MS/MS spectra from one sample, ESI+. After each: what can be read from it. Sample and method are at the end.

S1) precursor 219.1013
(129.070,8) = C10H9+ (loss of C3H6O3)
(131.085,19) = C10H11+ (loss of C3H4O3)
(141.070,11) = C11H9+ (loss of C2H6O3)
(157.065,11) = C11H9O+ (loss of C2H6O2)
(158.073,3)
(159.080,23) = C11H11O+ (loss of C2H4O2)
(169.064,11) = C12H9O+ (loss of CH6O2)
(170.072,4)
(174.067,30) = C11H10O2+•
(175.075,9) = C11H11O2+ (loss of C2H4O)
(186.068,8)
(189.091,100) = C12H13O2+ (loss of CH2O)
(190.094,9)
(191.106,7) = C12H15O2+ (loss of CO)
(192.065,4)
(201.091,40) = C13H13O2+ (loss of H2O)
(202.095,4)
(219.101,76) = C13H15O3+ (precursor)
What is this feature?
The ion is C13H15O3+. Confidence 1.00. Elutes at 536 s.

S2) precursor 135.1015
(55.054,1)
(59.049,3)
(73.065,100) = C4H9O+ (loss of C2H6O2)
(74.068,3)
(89.059,23) = C4H9O2+ (loss of C2H6O)
(117.091,2)
(118.032,1)
(135.102,2) = C6H15O3+ (precursor)
Which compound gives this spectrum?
The ion is C6H15O3+. Class: Organooxygen compounds. Confidence 1.00. Elutes at 537 s.

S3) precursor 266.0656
(77.983,2)
(98.984,4)
(137.059,2)
(159.080,4) = C11H11O+
(161.095,3)
(173.060,2)
(177.091,12)
(178.093,3)
(180.873,3)
(187.076,3)
(220.060,49) = C11H10NO4+ (loss of CH2O2)
(221.064,2)
(229.874,2)
(230.045,3)
(248.055,100) = C12H10NO5+ (loss of H2O)
(249.058,9)
(249.088,5)
(249.111,25)
Best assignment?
Ion C12H12NO6+, likely [M+H]+ of C12H11NO6; structure open. Confidence 0.94. Elutes at 537 s.

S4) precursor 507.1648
(123.044,87) = C7H7O2+
(137.023,4) = C7H5O3+
(137.060,8) = C8H9O2+
(147.044,30) = C9H7O2+
(161.060,9) = C10H9O2+
(163.039,9) = C9H7O3+
(165.054,18) = C9H9O3+
(189.091,11) = C12H13O2+
(203.071,12) = C12H11O3+
(203.107,8) = C13H15O2+
(207.065,3)
(219.101,100) = C13H15O3+
(227.072,4)
(239.071,4) = C15H11O3+
(257.081,10) = C15H13O4+
(267.066,9) = C16H11O4+
(285.075,51) = C16H13O5+
(349.106,4)
Best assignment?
Ion C28H27O9+, likely [M+H]+ of C28H26O9; structure open. Confidence 0.94. Elutes at 539 s.

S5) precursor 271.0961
(91.054,19) = C7H7+
(119.049,16) = C8H7O+
(137.059,15) = C8H9O2+
(153.070,7) = C12H9+
(155.085,18) = C12H11+
(165.070,64) = C13H9+
(181.064,6) = C13H9O+ (loss of C3H6O3)
(183.080,80) = C13H11O+ (loss of C3H4O3)
(193.064,25) = C14H9O+ (loss of C2H6O3)
(209.118,13)
(211.075,100) = C14H11O2+ (loss of C2H4O2)
(212.082,7)
(221.059,27) = C15H9O2+ (loss of CH6O2)
(235.096,16)
(239.070,9) = C15H11O3+ (loss of CH4O)
(242.094,8)
(243.100,6) = C15H15O3+ (loss of CO)
(271.096,56) = C16H15O4+ (precursor)
Identity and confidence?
The ion is C16H15O4+. Class: Stilbenes. Confidence 1.00. Elutes at 540 s.

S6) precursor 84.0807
(56.050,58) = C3H6N+ (loss of C2H4)
(65.915,22)
(84.081,100) = C5H10N+ (precursor)
What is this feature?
The ion is C5H10N+. Confidence 1.00. Elutes at 540 s.
Structure candidates for C5H9N [M+H]+, most likely first: 0.16 Pentanenitrile, CCCCC#N; 0.03 2-Methylbutyronitrile, CCC(C)C#N; 0.81 other

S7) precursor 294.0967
(115.039,5) = C5H7O3+
(129.018,5) = C5H5O4+
(147.044,9) = C9H7O2+
(157.049,22) = C7H9O4+
(161.059,7) = C10H9O2+
(175.075,7) = C11H11O2+
(185.060,4)
(189.054,62) = C11H9O3+
(190.058,4)
(203.070,5) = C12H11O3+ (loss of C2H5NO3)
(213.055,15) = C13H9O3+ (loss of CH7NO3)
(217.049,100) = C12H9O4+ (loss of C2H7NO2)
(218.053,8)
(231.064,6) = C13H11O4+ (loss of CH5NO2)
(241.050,3)
(248.164,3)
(259.060,9) = C14H11O5+ (loss of H2O + NH3)
(277.070,12) = C14H13O6+ (loss of NH3)
Which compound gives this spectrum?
The ion is C14H16NO6+. Confidence 1.00. Elutes at 544 s.

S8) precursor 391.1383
(57.070,4) = C4H9+
(131.049,4)
(137.060,45) = C8H9O2+
(149.023,100) = C8H5O3+
(149.059,18) = C9H9O2+
(151.039,34) = C8H7O3+
(161.060,4)
(167.070,4) = C9H11O3+
(177.054,12) = C10H9O3+
(178.062,10) = C10H10O3+•
(179.070,4) = C10H11O3+
(191.070,10) = C11H11O3+
(192.078,12) = C11H12O3+•
(222.075,5)
(253.086,5) = C16H13O3+
(256.109,6)
(285.112,6) = C17H17O4+
(309.113,12) = C19H17O4+ (loss of CH6O4)
Best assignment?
Ion C20H23O8+, likely [M+H]+ of C20H22O8; structure open. Confidence 0.97. Elutes at 544 s.

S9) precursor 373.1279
(51.995,6)
(54.005,7)
(67.054,6) = C5H7+
(137.059,100) = C8H9O2+
(151.075,9) = C9H11O2+
(153.055,14) = C8H9O3+
(191.069,14)
(192.078,11) = C11H12O3+•
(199.026,7)
(201.056,11)
(219.065,45) = C12H11O4+
(284.130,8)
(309.828,9)
(345.729,8)
What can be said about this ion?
The ion is C20H21O7+. Confidence 0.90. Elutes at 545 s.

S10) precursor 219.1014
(129.070,8) = C10H9+ (loss of C3H6O3)
(131.085,20) = C10H11+ (loss of C3H4O3)
(141.070,11) = C11H9+ (loss of C2H6O3)
(145.064,2)
(157.064,13) = C11H9O+ (loss of C2H6O2)
(158.072,4)
(159.080,21) = C11H11O+ (loss of C2H4O2)
(169.064,10) = C12H9O+ (loss of CH6O2)
(170.072,3)
(174.067,29) = C11H10O2+•
(175.075,8) = C11H11O2+ (loss of C2H4O)
(186.068,6)
(189.091,100) = C12H13O2+ (loss of CH2O)
(190.094,9)
(191.106,8) = C12H15O2+ (loss of CO)
(201.091,38) = C13H13O2+ (loss of H2O)
(202.095,3)
(219.101,71) = C13H15O3+ (precursor)
What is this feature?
The ion is C13H15O3+. Confidence 1.00. Elutes at 546 s.

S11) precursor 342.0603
(75.026,8)
(88.056,3)
(136.927,3)
(137.060,6)
(163.075,5)
(176.034,4) = C9H6NO3+
(204.029,7)
(216.008,3)
(222.039,58) = C10H8NO5+
(240.065,14) = C14H10NO3+
(268.060,66) = C15H10NO4+ (loss of C2H2O3)
(291.102,4)
(296.055,100) = C16H10NO5+ (loss of CH2O2)
(297.056,4)
(314.065,25) = C16H12NO6+ (loss of CO)
(342.060,55) = C17H12NO7+ (precursor)
Identity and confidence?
[M+H]+ of C17H11NO7; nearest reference O=C(O)c1cc2cc(O)c(O)cc2c(C(=O)c2ccc(O)c(O)c2)n1, or a close isomer. Elutes at 546 s.

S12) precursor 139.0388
(56.965,94)
(57.935,5)
(65.039,35) = C5H5+ (loss of C2H2O3)
(69.070,5)
(83.049,8) = C5H7O+ (loss of C2O2)
(93.033,40) = C6H5O+ (loss of CH2O2)
(93.070,8)
(95.049,6) = C6H7O+ (loss of CO2)
(95.085,4)
(97.065,8)
(98.961,38)
(98.984,6)
(111.044,100) = C6H7O2+ (loss of CO)
(112.047,6)
(116.972,7)
(121.029,5) = C7H5O2+ (loss of H2O)
(121.101,6)
(139.039,56) = C7H7O3+ (precursor)
Annotation?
The ion is C7H7O3+. Confidence 1.00. Elutes at 547 s.

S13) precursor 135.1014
(55.054,2)
(59.049,4)
(73.065,100) = C4H9O+ (loss of C2H6O2)
(74.068,4)
(89.060,20) = C4H9O2+ (loss of C2H6O)
(91.054,1)
(117.091,4)
What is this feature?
The ion is C6H15O3+. Confidence 1.00. Elutes at 547 s.

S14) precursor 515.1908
(123.044,1)
(135.044,1)
(137.060,100) = C8H9O2+
(149.060,5) = C9H9O2+
(151.039,8) = C8H7O3+
(161.060,3)
(167.070,2)
(177.054,8) = C10H9O3+
(179.070,3)
(221.060,3)
(249.092,1)
(253.087,3)
(265.085,6) = C17H13O3+
(271.096,10) = C16H15O4+
(273.112,3)
(277.086,3)
(285.111,17) = C17H17O4+
(297.112,11) = C18H17O4+
What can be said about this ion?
Ion C27H31O10+, likely [M+H]+ of C27H30O10; structure open. Confidence 0.92. Elutes at 547 s.
Structure candidates for C27H30O10 [M+H]+, most likely first: 0.39 COc1cc(C(CO)C(=O)c2ccc(OC(CO)C(O)c3ccc(O)c(OC)c3)c(OC)c2)ccc1O; 0.61 other

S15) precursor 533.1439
(123.044,83) = C7H7O2+
(127.039,63) = C6H7O3+
(135.044,15) = C8H7O2+
(137.060,100) = C8H9O2+
(147.044,41) = C9H7O2+
(161.060,7) = C10H9O2+
(163.039,19) = C9H7O3+
(165.054,29) = C9H9O3+
(243.066,21) = C14H11O4+
(255.064,15) = C15H11O4+
(257.043,41) = C14H9O5+
(271.060,40) = C15H11O5+
(271.096,13) = C16H15O4+
(283.061,14) = C16H11O5+
(301.106,7) = C17H17O5+
(313.106,7) = C18H17O5+
(363.085,22) = C21H15O6+
(409.091,20) = C22H17O8+
Best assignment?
Ion C29H25O10+, likely [M+H]+ of C29H24O10; structure open. Confidence 0.96. Elutes at 549 s.

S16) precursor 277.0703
(111.008,4)
(115.039,10) = C5H7O3+
(129.018,9) = C5H5O4+
(133.049,5)
(147.044,18) = C9H7O2+
(157.049,43) = C7H9O4+
(161.060,19) = C10H9O2+
(171.044,7) = C11H7O2+
(175.039,4)
(175.075,7) = C11H11O2+
(185.060,4) = C12H9O2+ (loss of C2H4O4)
(189.054,100) = C11H9O3+ (loss of C3H4O3)
(190.058,8)
(199.039,4)
(203.070,4) = C12H11O3+ (loss of C2H2O3)
(213.054,10) = C13H9O3+ (loss of CH2O2 + H2O)
(217.049,75) = C12H9O4+ (loss of C2H4O2)
(218.052,7)
What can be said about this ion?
The ion is C14H13O6+. Confidence 1.00. Elutes at 550 s.

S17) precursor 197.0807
(73.028,19) = C3H5O2+
(81.070,8) = C6H9+
(91.054,7) = C7H7+
(95.085,25) = C7H11+
(109.065,12) = C7H9O+ (loss of C3H4O3)
(113.964,64)
(115.964,19)
(121.101,7)
(125.060,40) = C7H9O2+ (loss of C3H4O2)
(137.060,23) = C8H9O2+ (loss of C2H4O2)
(140.047,18) = C7H8O3+•
(151.039,100) = C8H7O3+ (loss of C2H6O)
(153.055,7) = C8H9O3+ (loss of C2H4O)
(155.070,21) = C8H11O3+ (loss of C2H2O)
(157.083,13)
(167.070,13) = C9H11O3+ (loss of CH2O)
(179.070,36) = C10H11O3+ (loss of H2O)
(197.081,23) = C10H13O4+ (precursor)
Identity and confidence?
The ion is C10H13O4+. Possibly formed in the source. Confidence 1.00. Elutes at 550 s.

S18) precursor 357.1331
(87.044,5) = C4H7O2+
(118.077,22) = C9H10+•
(137.060,23) = C8H9O2+
(150.068,3)
(153.055,4)
(161.059,4) = C10H9O2+
(161.096,100) = C11H13O+
(162.100,21)
(165.055,4)
(176.119,33) = C12H16O+•
(177.091,47) = C11H13O2+
(177.124,6)
(178.095,5)
(203.070,5) = C12H11O3+
(249.185,96)
(250.188,27)
(267.099,4)
(307.097,5) = C19H15O4+ (loss of CH6O2)
What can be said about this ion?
The ion is C20H21O6+. Confidence 0.94. Elutes at 550 s.
Structure candidates, most likely first: 0.08 Pluviatilol, COc1cc(C2OCC3C(c4ccc5c(c4)OCO5)OCC23)ccc1O as [M+H]+; 0.04 6-hydroxypinoresinol, COc1cc(C2OCC3C2COC3(O)c2ccc(O)c(OC)c2)ccc1O as [M+H-H2O]+; 0.04 Balanophonin, COc1cc(C2Oc3c(OC)cc(C=CC=O)cc3C2CO)ccc1O as [M+H]+; 0.84 other

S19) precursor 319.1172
(133.028,6) = C8H5O2+
(137.059,100) = C8H9O2+
(139.039,19) = C7H7O3+
(149.059,31) = C9H9O2+
(151.038,40) = C8H7O3+
(153.055,17) = C8H9O3+
(157.049,6) = C7H9O4+
(163.039,6) = C9H7O3+
(165.054,25) = C9H9O3+
(177.054,73) = C10H9O3+
(189.055,13) = C11H9O3+
(209.044,31) = C10H9O5+
(213.055,5) = C13H9O3+
(217.050,18) = C12H9O4+
(225.055,18) = C14H9O3+ (loss of C3H10O3)
(229.086,15) = C14H13O3+ (loss of C3H6O3)
(241.087,6) = C15H13O3+ (loss of C2H6O3)
(257.080,13) = C15H13O4+ (loss of C2H6O2)
Annotation?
Ion C17H19O6+, likely [M+H]+ of C17H18O6; structure open. Confidence 0.85. Elutes at 551 s.
Structure candidates for C17H18O6 [M+H]+, most likely first: 0.08 Erone, COc1cc(C(=O)C(CO)Oc2ccccc2OC)ccc1O; 0.03 COc1cc(C(=O)C(CO)c2ccc(O)c(OC)c2)ccc1O; 0.89 other

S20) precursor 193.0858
(59.049,25) = C3H7O+
(61.053,6)
(87.044,7) = C4H7O2+
(105.070,42) = C8H9+ (loss of C3H4O3)
(107.960,45)
(119.049,9) = C8H7O+ (loss of C3H6O2)
(125.059,5) = C7H9O2+ (loss of C4H4O)
(133.028,18) = C8H5O2+ (loss of C3H8O)
(133.065,97) = C9H9O+ (loss of C2H4O2)
(135.044,10) = C8H7O2+ (loss of C3H6O)
(135.116,6)
(151.950,20)
(151.979,6)
(153.055,5) = C8H9O3+ (loss of C3H4)
(161.059,100) = C10H9O2+ (loss of CH4O)
(165.054,9) = C9H9O3+ (loss of C2H4)
(175.148,7)
(193.086,80) = C11H13O3+ (precursor)
What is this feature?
The ion is C11H13O3+. Confidence 1.00. Elutes at 552 s.

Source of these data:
The study covers: Aspergillaceae sp., Meruliaceae sp.
MS platform: Q Exactive Plus
Preparation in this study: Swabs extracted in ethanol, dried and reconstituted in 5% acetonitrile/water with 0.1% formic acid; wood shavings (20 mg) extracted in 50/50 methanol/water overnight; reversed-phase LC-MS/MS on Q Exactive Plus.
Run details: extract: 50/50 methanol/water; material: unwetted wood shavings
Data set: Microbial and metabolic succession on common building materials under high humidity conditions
Keywords: metabolomics, built environment, wood
Accession: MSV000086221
